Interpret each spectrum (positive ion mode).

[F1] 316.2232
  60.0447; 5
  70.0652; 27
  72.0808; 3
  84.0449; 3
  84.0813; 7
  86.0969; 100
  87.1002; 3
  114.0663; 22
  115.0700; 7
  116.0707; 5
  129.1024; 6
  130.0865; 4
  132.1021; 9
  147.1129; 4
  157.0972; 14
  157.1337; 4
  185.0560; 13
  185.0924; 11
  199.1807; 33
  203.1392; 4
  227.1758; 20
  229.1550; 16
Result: Ion C15H30N3O4+, likely [M+H]+ of C15H29N3O4; structure open. tR 5.4 min. CE 30.
Fragment ions: 229.1550 C11H21N2O3+ | 227.1758 C12H23N2O2+ | 203.1392 C9H19N2O3+ | 199.1807 C11H23N2O+ | 185.0924 C8H13N2O3+ | 157.0972 C7H13N2O2+ | 132.1021 C6H14NO2+ | 129.1024 C6H13N2O+ | 114.0663 C4H8N3O+ | 86.0969 C5H12N+ | 84.0813 C5H10N+ | 70.0652 C4H8N+ | 60.0447 C2H6NO+

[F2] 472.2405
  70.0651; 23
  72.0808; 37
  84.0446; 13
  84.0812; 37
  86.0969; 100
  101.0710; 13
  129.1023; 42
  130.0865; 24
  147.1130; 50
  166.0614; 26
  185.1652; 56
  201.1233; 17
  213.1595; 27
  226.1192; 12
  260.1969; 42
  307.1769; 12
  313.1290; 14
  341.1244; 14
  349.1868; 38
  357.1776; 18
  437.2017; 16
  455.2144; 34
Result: Ion C20H34N5O8+, likely [M+H]+ of C20H33N5O8; structure open. tR 5.4 min. CE 30.
Fragment ions: 455.2144 C20H31N4O8+ | 357.1776 C15H25N4O6+ | 313.1290 C15H21O7+ | 307.1769 C15H23N4O3+ | 260.1969 C12H26N3O3+ | 226.1192 C10H16N3O3+ | 213.1595 C11H21N2O2+ | 201.1233 C9H17N2O3+ | 185.1652 C10H21N2O+ | 166.0614 C7H8N3O2+ | 147.1130 C6H15N2O2+ | 130.0865 C6H12NO2+ | 129.1023 C6H13N2O+ | 101.0710 C4H9N2O+ | 86.0969 C5H12N+ | 84.0812 C5H10N+ | 84.0446 C4H6NO+ | 72.0808 C4H10N+ | 70.0651 C4H8N+

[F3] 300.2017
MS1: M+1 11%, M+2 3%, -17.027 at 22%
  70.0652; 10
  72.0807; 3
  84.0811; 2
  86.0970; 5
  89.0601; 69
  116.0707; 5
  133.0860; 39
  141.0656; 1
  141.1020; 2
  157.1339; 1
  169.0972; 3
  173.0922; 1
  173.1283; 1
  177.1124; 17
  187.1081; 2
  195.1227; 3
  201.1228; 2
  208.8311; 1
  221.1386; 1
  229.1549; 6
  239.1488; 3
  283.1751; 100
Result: Best structure, with high confidence: Hexaethylene glycol, OCCOCCOCCOCCOCCOCCO (C12H26O7, [M+NH4]+). Class: Organooxygen compounds. tR 5.5 min. CE 30.
Structure candidates for C12H26O7 [M+NH4]+, most likely first: Hexaethylene glycol, OCCOCCOCCOCCOCCOCCO (92%) | something else (8%)
Fragment ions: 283.1751 C12H27O7+ | 133.0860 C6H13O3+ | 89.0601 C4H9O2+

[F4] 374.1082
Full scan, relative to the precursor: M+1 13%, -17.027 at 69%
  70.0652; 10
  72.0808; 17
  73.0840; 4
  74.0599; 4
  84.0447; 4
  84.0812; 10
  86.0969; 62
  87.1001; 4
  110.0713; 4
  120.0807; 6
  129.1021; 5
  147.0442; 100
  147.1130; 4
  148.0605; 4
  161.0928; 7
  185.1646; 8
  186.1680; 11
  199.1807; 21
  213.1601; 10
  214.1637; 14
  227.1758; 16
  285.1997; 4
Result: The ion is C15H20NO10+. tR 5.5 min. CE 30.
Fragment ions: 147.0442 C9H7O2+

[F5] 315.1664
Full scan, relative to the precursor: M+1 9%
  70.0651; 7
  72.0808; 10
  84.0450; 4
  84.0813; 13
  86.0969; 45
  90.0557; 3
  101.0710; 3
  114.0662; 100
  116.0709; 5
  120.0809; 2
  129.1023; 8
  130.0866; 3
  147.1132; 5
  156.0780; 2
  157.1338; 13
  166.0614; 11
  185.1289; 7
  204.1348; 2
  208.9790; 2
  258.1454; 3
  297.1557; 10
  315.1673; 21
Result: Best formula C13H22N4O5 as [M+H]+; not identified further. tR 5.5 min. CE 30.
Fragment ions: 315.1673 precursor | 297.1557 C13H21N4O4+ | 185.1289 C9H17N2O2+ | 166.0614 C7H8N3O2+ | 157.1338 C8H17N2O+ | 147.1132 C6H15N2O2+ | 129.1023 C6H13N2O+ | 114.0662 C4H8N3O+ | 86.0969 C5H12N+ | 84.0813 C5H10N+ | 72.0808 C4H10N+ | 70.0651 C4H8N+

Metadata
Instrument: Thermo Q Exactive Orbitrap
Preparation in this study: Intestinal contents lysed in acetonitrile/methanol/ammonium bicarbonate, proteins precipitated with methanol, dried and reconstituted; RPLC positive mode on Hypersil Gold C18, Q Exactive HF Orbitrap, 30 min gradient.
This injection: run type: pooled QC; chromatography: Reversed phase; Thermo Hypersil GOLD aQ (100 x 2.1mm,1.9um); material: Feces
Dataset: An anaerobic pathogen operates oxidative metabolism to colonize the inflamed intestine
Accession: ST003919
